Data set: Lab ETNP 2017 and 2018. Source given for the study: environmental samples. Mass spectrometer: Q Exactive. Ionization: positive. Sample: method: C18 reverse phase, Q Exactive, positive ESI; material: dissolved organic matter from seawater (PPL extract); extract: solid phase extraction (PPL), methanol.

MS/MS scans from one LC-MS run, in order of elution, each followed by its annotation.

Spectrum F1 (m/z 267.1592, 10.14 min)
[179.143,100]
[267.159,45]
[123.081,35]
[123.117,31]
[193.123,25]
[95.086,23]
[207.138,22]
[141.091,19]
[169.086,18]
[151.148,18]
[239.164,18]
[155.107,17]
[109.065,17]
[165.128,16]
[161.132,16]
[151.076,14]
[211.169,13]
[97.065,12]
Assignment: Ion formula C15H23O4+; adduct and structure open.
Peaks:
- 267.159 C15H23O4+ precursor
- 239.164 C14H23O3+ (CO lost)
- 211.169 C13H23O2+ (C2O2 lost)
- 207.138 C13H19O2+ (C2H4O2 lost)
- 193.123 C12H17O2+ (C3H6O2 lost)
- 179.143 C12H19O+ (C3H4O3 lost)
- 169.086 C9H13O3+ (C6H10O lost)
- 165.128 C11H17O+ (C4H6O3 lost)
- 161.132 C12H17+ (C3H6O4 lost)
- 155.107 C9H15O2+ (C6H8O2 lost)
- 151.148 C11H19+ (C4H4O4 lost)
- 151.076 C9H11O2+ (C6H12O2 lost)
- 141.091 C8H13O2+ (C7H10O2 lost)
- 123.117 C9H15+ (C6H8O4 lost)
- 123.081 C8H11O+ (C7H12O3 lost)
- 109.065 C7H9O+ (C8H14O3 lost)
- 97.065 C6H9O+ (C9H14O3 lost)
- 95.086 C7H11+ (C8H12O4 lost)

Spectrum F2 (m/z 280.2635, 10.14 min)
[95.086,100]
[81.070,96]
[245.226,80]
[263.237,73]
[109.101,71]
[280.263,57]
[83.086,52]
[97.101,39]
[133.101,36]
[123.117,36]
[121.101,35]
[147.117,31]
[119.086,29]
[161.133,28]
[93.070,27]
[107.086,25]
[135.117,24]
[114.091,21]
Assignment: Ion formula C18H34NO+; adduct and structure open. Class: Fatty Acyls.
Peaks:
- 280.263 C18H34NO+ precursor
- 263.237 C18H31O+ (NH3 lost)
- 245.226 C18H29+ (H2O + NH3 lost)
- 147.117 C11H15+ (C7H19NO lost)
- 135.117 C10H15+ (C8H19NO lost)
- 133.101 C10H13+ (C8H21NO lost)
- 123.117 C9H15+ (C9H19NO lost)
- 121.101 C9H13+ (C9H21NO lost)
- 119.086 C9H11+ (C9H23NO lost)
- 114.091 C6H12NO+ (C12H22 lost)
- 109.101 C8H13+ (C10H21NO lost)
- 107.086 C8H11+ (C10H23NO lost)
- 97.101 C7H13+ (C11H21NO lost)
- 95.086 C7H11+ (C11H23NO lost)
- 93.070 C7H9+ (C11H25NO lost)
- 83.086 C6H11+ (C12H23NO lost)
- 81.070 C6H9+ (C12H25NO lost)

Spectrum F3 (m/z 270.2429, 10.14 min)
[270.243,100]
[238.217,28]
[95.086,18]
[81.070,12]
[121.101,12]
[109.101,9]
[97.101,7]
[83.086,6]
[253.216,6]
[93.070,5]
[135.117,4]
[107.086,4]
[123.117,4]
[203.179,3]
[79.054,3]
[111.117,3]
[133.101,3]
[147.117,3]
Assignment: C16H32NO2+; most likely C16H31NO2 as [M+H]+. No structure assigned.
Peaks:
- 270.243 C16H32NO2+ precursor
- 253.216 C16H29O2+ (NH3 lost)
- 238.217 C15H28NO+ (CH4O lost)
- 203.179 C15H23+ (CH9NO2 lost)
- 147.117 C11H15+ (C5H17NO2 lost)
- 135.117 C10H15+ (C6H17NO2 lost)
- 133.101 C10H13+ (C6H19NO2 lost)
- 123.117 C9H15+ (C7H17NO2 lost)
- 121.101 C9H13+ (C7H19NO2 lost)
- 111.117 C8H15+ (C8H17NO2 lost)
- 109.101 C8H13+ (C8H19NO2 lost)
- 107.086 C8H11+ (C8H21NO2 lost)
- 97.101 C7H13+ (C9H19NO2 lost)
- 95.086 C7H11+ (C9H21NO2 lost)
- 93.070 C7H9+ (C9H23NO2 lost)
- 83.086 C6H11+ (C10H21NO2 lost)
- 81.070 C6H9+ (C10H23NO2 lost)
- 79.054 C6H7+ (C10H25NO2 lost)
Chance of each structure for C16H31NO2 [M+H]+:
- COC(=O)CCCCCCCC=CCCCCCN (in silico) (11%)
- something else (89%)

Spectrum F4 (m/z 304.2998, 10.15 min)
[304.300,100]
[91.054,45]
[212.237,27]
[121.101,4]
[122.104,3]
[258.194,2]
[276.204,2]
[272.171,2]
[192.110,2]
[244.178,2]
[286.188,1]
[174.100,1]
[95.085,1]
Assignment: [M]+ of C21H38N: Benzododecinium, CCCCCCCCCCCC[N+](C)(C)Cc1ccccc1, or an isomer much like it. Class: Benzene and substituted derivatives.
Peaks:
- 304.300 C21H38N+ precursor
- 212.237 C14H30N+ (C7H8 lost)
- 121.101 C9H13+ (C12H25N lost)
- 91.054 C7H7+
Chance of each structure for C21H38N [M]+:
- Benzododecinium, CCCCCCCCCCCC[N+](C)(C)Cc1ccccc1 (95%)
- something else (5%)

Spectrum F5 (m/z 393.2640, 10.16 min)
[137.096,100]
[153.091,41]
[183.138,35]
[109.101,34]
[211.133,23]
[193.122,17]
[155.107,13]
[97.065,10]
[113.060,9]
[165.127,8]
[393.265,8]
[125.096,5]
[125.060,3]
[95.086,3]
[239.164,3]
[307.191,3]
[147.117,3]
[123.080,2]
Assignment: Ion formula C23H37O5+; adduct and structure open.
Peaks:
- 393.265 C23H37O5+ precursor
- 211.133 C12H19O3+ (C11H18O2 lost)
- 193.122 C12H17O2+
- 183.138 C11H19O2+
- 165.127 C11H17O+
- 155.107 C9H15O2+
- 153.091 C9H13O2+
- 137.096 C9H13O+
- 125.096 C8H13O+
- 113.060 C6H9O2+
- 109.101 C8H13+
- 97.065 C6H9O+

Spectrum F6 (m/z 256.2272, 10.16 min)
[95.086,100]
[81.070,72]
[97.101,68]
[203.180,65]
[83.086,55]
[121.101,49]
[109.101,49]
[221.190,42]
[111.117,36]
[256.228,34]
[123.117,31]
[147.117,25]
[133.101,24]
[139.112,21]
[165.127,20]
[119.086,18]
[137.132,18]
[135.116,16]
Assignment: Ion formula C15H30NO2+; adduct and structure open.
Peaks:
- 256.228 C15H30NO2+ precursor
- 221.190 C15H25O+ (H2O + NH3 lost)
- 203.180 C15H23+ (2 H2O + NH3 lost)
- 139.112 C9H15O+ (C6H15NO lost)
- 137.132 C10H17+ (C5H13NO2 lost)
- 135.116 C10H15+ (C5H15NO2 lost)
- 133.101 C10H13+ (C5H17NO2 lost)
- 123.117 C9H15+ (C6H15NO2 lost)
- 121.101 C9H13+ (C6H17NO2 lost)
- 119.086 C9H11+ (C6H19NO2 lost)
- 111.117 C8H15+ (C7H15NO2 lost)
- 109.101 C8H13+ (C7H17NO2 lost)
- 97.101 C7H13+ (C8H17NO2 lost)
- 95.086 C7H11+ (C8H19NO2 lost)
- 83.086 C6H11+ (C9H19NO2 lost)
- 81.070 C6H9+ (C9H21NO2 lost)

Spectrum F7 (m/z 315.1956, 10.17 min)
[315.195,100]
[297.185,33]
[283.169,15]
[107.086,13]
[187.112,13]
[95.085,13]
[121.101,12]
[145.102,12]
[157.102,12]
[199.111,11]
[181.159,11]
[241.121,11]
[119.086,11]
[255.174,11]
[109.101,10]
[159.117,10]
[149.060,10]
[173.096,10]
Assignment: Ion formula C20H27O3+; adduct and structure open.
Peaks:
- 315.195 C20H27O3+ precursor
- 297.185 C20H25O2+ (H2O lost)
- 283.169 C19H23O2+ (CH4O lost)
- 255.174 C18H23O+ (C2H4O2 lost)
- 241.121 C16H17O2+ (C4H10O lost)
- 199.111 C14H15O+ (C6H12O2 lost)
- 187.112 C13H15O+ (C7H12O2 lost)
- 181.159 C12H21O+ (C8H6O2 lost)
- 173.096 C12H13O+ (C8H14O2 lost)
- 159.117 C12H15+ (C8H12O3 lost)
- 157.102 C12H13+ (C8H14O3 lost)
- 149.060 C9H9O2+ (C11H18O lost)
- 145.102 C11H13+ (C9H14O3 lost)
- 121.101 C9H13+ (C11H14O3 lost)
- 119.086 C9H11+ (C11H16O3 lost)
- 109.101 C8H13+
- 107.086 C8H11+
- 95.085 C7H11+

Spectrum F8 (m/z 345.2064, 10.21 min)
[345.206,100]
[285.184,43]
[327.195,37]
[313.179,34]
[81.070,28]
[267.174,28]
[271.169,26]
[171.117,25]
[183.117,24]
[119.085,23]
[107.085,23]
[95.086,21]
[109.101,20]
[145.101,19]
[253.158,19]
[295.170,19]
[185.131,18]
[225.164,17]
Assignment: Ion formula C21H29O4+; adduct and structure open.
Peaks:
- 345.206 C21H29O4+ precursor
- 327.195 C21H27O3+ (H2O lost)
- 313.179 C20H25O3+ (CH4O lost)
- 295.170 C20H23O2+ (CH6O2 lost)
- 285.184 C19H25O2+ (C2H4O2 lost)
- 271.169 C18H23O2+ (C3H6O2 lost)
- 267.174 C19H23O+ (C2H6O3 lost)
- 253.158 C18H21O+ (C3H8O3 lost)
- 225.164 C17H21+ (C4H8O4 lost)
- 183.117 C14H15+ (C7H14O4 lost)
- 171.117 C13H15+ (C8H14O4 lost)
- 145.101 C11H13+
- 119.085 C9H11+
- 109.101 C8H13+
- 107.085 C8H11+
- 95.086 C7H11+
- 81.070 C6H9+

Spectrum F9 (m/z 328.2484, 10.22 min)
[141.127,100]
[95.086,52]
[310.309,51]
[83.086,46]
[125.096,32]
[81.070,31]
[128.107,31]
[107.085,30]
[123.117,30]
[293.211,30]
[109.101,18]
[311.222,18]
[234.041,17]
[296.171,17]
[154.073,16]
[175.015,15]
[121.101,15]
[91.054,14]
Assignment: Ion formula C18H34NO4+; adduct and structure open.
Peaks:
- 311.222 C18H31O4+ (NH3 lost)
- 293.211 C18H29O3+ (H2O + NH3 lost)
- 141.127 C9H17O+ (C9H17NO3 lost)
- 125.096 C8H13O+
- 123.117 C9H15+
- 121.101 C9H13+
- 109.101 C8H13+
- 107.085 C8H11+
- 95.086 C7H11+
- 91.054 C7H7+
- 83.086 C6H11+
- 81.070 C6H9+

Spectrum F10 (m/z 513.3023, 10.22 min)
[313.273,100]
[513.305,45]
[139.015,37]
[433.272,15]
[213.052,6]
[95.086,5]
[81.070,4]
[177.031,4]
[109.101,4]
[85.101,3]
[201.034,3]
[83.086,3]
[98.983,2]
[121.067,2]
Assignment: Unknown.

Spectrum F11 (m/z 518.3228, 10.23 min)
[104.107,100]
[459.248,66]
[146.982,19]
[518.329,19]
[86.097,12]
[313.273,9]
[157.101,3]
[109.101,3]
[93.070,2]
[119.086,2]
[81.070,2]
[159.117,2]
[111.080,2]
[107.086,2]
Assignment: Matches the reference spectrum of LPC 16:0: C24H50NO7P, ion [M+Na]+. (lysophosphatidylcholine).
Peaks:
- 459.248 C21H41NaO7P+ (C3H9N lost)
- 313.273 C19H37O3+
- 146.982 C2H5NaO4P+
- 109.101 C8H13+
- 104.107 C5H14NO+
- 86.097 C5H12N+
- 81.070 C6H9+

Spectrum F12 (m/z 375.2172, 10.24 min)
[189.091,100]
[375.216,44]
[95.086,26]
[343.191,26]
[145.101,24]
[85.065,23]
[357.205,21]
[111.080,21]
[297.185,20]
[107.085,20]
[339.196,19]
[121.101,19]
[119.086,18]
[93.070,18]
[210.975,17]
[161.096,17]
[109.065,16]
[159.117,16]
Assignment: Ion formula C22H31O5+; adduct and structure open.
Peaks:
- 375.216 C22H31O5+ precursor
- 357.205 C22H29O4+ (H2O lost)
- 343.191 C21H27O4+ (CH4O lost)
- 339.196 C22H27O3+ (2 H2O lost)
- 297.185 C20H25O2+ (C2H6O3 lost)
- 189.091 C12H13O2+ (C10H18O3 lost)
- 161.096 C11H13O+
- 159.117 C12H15+
- 145.101 C11H13+
- 121.101 C9H13+
- 119.086 C9H11+
- 111.080 C7H11O+
- 109.065 C7H9O+
- 107.085 C8H11+
- 95.086 C7H11+
- 93.070 C7H9+
- 85.065 C5H9O+

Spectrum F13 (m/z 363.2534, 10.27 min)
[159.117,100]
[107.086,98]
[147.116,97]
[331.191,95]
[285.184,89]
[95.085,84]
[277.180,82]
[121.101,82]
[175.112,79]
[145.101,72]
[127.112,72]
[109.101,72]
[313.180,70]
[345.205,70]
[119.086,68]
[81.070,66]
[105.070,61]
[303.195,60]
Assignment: Ion formula C22H35O4+; adduct and structure open.
Peaks:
- 303.195 C19H27O3+ (C3H8O lost)
- 285.184 C19H25O2+ (C3H10O2 lost)
- 277.180 C17H25O3+ (C5H10O lost)
- 175.112 C12H15O+ (C10H20O3 lost)
- 159.117 C12H15+
- 147.116 C11H15+
- 145.101 C11H13+
- 127.112 C8H15O+
- 121.101 C9H13+
- 119.086 C9H11+
- 109.101 C8H13+
- 107.086 C8H11+
- 105.070 C8H9+
- 95.085 C7H11+
- 81.070 C6H9+

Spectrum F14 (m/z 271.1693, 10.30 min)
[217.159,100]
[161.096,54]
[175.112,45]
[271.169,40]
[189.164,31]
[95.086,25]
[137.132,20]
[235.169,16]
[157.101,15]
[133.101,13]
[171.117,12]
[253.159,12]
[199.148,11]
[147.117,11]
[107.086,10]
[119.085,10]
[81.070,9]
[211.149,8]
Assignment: Ion formula C18H23O2+; adduct and structure open.
Peaks:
- 271.169 C18H23O2+ precursor
- 253.159 C18H21O+ (H2O lost)
- 217.159 C15H21O+ (C3H2O lost)
- 211.149 C16H19+ (C2H4O2 lost)
- 199.148 C15H19+ (C3H4O2 lost)
- 189.164 C14H21+ (C4H2O2 lost)
- 175.112 C12H15O+ (C6H8O lost)
- 171.117 C13H15+ (C5H8O2 lost)
- 161.096 C11H13O+ (C7H10O lost)
- 157.101 C12H13+ (C6H10O2 lost)
- 147.117 C11H15+ (C7H8O2 lost)
- 137.132 C10H17+ (C8H6O2 lost)
- 133.101 C10H13+ (C8H10O2 lost)
- 119.085 C9H11+ (C9H12O2 lost)
- 107.086 C8H11+ (C10H12O2 lost)
- 95.086 C7H11+ (C11H12O2 lost)
- 81.070 C6H9+ (C12H14O2 lost)

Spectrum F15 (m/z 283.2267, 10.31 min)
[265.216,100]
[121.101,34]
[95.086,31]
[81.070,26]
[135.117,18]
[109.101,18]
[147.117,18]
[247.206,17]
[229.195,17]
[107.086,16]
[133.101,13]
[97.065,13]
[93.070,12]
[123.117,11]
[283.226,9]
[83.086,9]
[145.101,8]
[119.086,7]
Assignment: Level 3: related to FA 18:2;O, with -CH2 (-14.0157 Da). Ion C17H31O3+, neutral C17H30O3. Most simply one CH2 fewer (demethylated form or lower homolog), position undetermined. The link is tentative.
Peaks:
- 283.226 C17H31O3+ precursor
- 265.216 C17H29O2+ (H2O lost)
- 247.206 C17H27O+ (2 H2O lost)
- 229.195 C17H25+ (3 H2O lost)
- 147.117 C11H15+ (C6H16O3 lost)
- 145.101 C11H13+ (C6H18O3 lost)
- 135.117 C10H15+ (C7H16O3 lost)
- 133.101 C10H13+ (C7H18O3 lost)
- 123.117 C9H15+ (C8H16O3 lost)
- 121.101 C9H13+ (C8H18O3 lost)
- 119.086 C9H11+ (C8H20O3 lost)
- 109.101 C8H13+ (C9H18O3 lost)
- 107.086 C8H11+ (C9H20O3 lost)
- 97.065 C6H9O+ (C11H22O2 lost)
- 95.086 C7H11+ (C10H20O3 lost)
- 93.070 C7H9+ (C10H22O3 lost)
- 83.086 C6H11+
- 81.070 C6H9+

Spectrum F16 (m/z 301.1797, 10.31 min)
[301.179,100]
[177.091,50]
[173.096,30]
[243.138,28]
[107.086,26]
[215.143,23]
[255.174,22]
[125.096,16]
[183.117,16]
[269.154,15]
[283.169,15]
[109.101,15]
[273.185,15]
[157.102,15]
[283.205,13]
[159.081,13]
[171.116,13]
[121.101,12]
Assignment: Ion formula C19H25O3+; adduct and structure open.
Peaks:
- 301.179 C19H25O3+ precursor
- 283.169 C19H23O2+ (H2O lost)
- 273.185 C18H25O2+ (CO lost)
- 269.154 C18H21O2+ (CH4O lost)
- 255.174 C18H23O+ (CH2O2 lost)
- 243.138 C16H19O2+ (C3H6O lost)
- 215.143 C15H19O+ (C4H6O2 lost)
- 183.117 C14H15+ (C5H10O3 lost)
- 177.091 C11H13O2+ (C8H12O lost)
- 173.096 C12H13O+ (C7H12O2 lost)
- 171.116 C13H15+ (C6H10O3 lost)
- 159.081 C11H11O+ (C8H14O2 lost)
- 157.102 C12H13+ (C7H12O3 lost)
- 125.096 C8H13O+ (C11H12O2 lost)
- 121.101 C9H13+ (C10H12O3 lost)
- 109.101 C8H13+ (C11H12O3 lost)
- 107.086 C8H11+ (C11H14O3 lost)

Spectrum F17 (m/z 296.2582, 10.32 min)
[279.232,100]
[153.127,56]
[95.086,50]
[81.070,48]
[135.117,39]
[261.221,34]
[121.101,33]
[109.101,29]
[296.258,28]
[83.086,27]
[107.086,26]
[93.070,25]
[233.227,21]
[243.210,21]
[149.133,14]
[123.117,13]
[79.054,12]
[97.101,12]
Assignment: Ion formula C18H34NO2+; adduct and structure open.
Peaks:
- 296.258 C18H34NO2+ precursor
- 279.232 C18H31O2+ (NH3 lost)
- 261.221 C18H29O+ (H2O + NH3 lost)
- 243.210 C18H27+ (2 H2O + NH3 lost)
- 233.227 C17H29+ (CH5NO2 lost)
- 153.127 C10H17O+ (C8H17NO lost)
- 149.133 C11H17+ (C7H17NO2 lost)
- 135.117 C10H15+ (C8H19NO2 lost)
- 123.117 C9H15+ (C9H19NO2 lost)
- 121.101 C9H13+ (C9H21NO2 lost)
- 109.101 C8H13+ (C10H21NO2 lost)
- 107.086 C8H11+ (C10H23NO2 lost)
- 97.101 C7H13+ (C11H21NO2 lost)
- 95.086 C7H11+
- 93.070 C7H9+
- 83.086 C6H11+
- 81.070 C6H9+
- 79.054 C6H7+

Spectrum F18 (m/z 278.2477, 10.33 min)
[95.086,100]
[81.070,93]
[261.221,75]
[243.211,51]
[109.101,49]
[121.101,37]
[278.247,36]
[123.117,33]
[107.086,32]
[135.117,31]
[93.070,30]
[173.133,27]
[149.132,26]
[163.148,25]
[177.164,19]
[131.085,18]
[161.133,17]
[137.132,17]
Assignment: Ion formula C18H32NO+; adduct and structure open.
Peaks:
- 278.247 C18H32NO+ precursor
- 261.221 C18H29O+ (NH3 lost)
- 243.211 C18H27+ (H2O + NH3 lost)
- 177.164 C13H21+ (C5H11NO lost)
- 163.148 C12H19+ (C6H13NO lost)
- 161.133 C12H17+ (C6H15NO lost)
- 149.132 C11H17+ (C7H15NO lost)
- 137.132 C10H17+ (C8H15NO lost)
- 135.117 C10H15+ (C8H17NO lost)
- 131.085 C10H11+ (C8H21NO lost)
- 123.117 C9H15+ (C9H17NO lost)
- 121.101 C9H13+ (C9H19NO lost)
- 109.101 C8H13+ (C10H19NO lost)
- 107.086 C8H11+ (C10H21NO lost)
- 95.086 C7H11+ (C11H21NO lost)
- 93.070 C7H9+ (C11H23NO lost)
- 81.070 C6H9+ (C12H23NO lost)

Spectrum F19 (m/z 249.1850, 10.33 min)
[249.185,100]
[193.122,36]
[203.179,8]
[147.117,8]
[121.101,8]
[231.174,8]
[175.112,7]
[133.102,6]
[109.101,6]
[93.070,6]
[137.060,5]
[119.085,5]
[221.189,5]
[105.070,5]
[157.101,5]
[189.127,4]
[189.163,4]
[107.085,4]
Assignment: C16H25O2+; most likely C16H24O2 as [M+H]+. No structure assigned.
Peaks:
- 249.185 C16H25O2+ precursor
- 231.174 C16H23O+ (H2O lost)
- 221.189 C15H25O+ (CO lost)
- 203.179 C15H23+ (CH2O2 lost)
- 193.122 C12H17O2+ (C4H8 lost)
- 189.163 C14H21+ (C2H4O2 lost)
- 189.127 C13H17O+ (C3H8O lost)
- 175.112 C12H15O+ (C4H10O lost)
- 147.117 C11H15+ (C5H10O2 lost)
- 137.060 C8H9O2+ (C8H16 lost)
- 133.102 C10H13+ (C6H12O2 lost)
- 121.101 C9H13+ (C7H12O2 lost)
- 119.085 C9H11+ (C7H14O2 lost)
- 109.101 C8H13+ (C8H12O2 lost)
- 107.085 C8H11+ (C8H14O2 lost)
- 105.070 C8H9+ (C8H16O2 lost)
- 93.070 C7H9+ (C9H16O2 lost)

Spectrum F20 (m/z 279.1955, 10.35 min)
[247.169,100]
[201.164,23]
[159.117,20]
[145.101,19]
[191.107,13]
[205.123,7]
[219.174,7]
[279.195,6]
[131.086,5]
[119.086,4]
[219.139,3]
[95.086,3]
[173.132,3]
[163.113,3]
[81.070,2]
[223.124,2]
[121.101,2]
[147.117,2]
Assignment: Ion formula C17H27O3+; adduct and structure open.
Peaks:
- 279.195 C17H27O3+ precursor
- 247.169 C16H23O2+ (CH4O lost)
- 219.174 C15H23O+ (C2H4O2 lost)
- 205.123 C13H17O2+ (C4H10O lost)
- 201.164 C15H21+ (C2H6O3 lost)
- 191.107 C12H15O2+ (C5H12O lost)
- 159.117 C12H15+ (C5H12O3 lost)
- 145.101 C11H13+ (C6H14O3 lost)
- 131.086 C10H11+ (C7H16O3 lost)
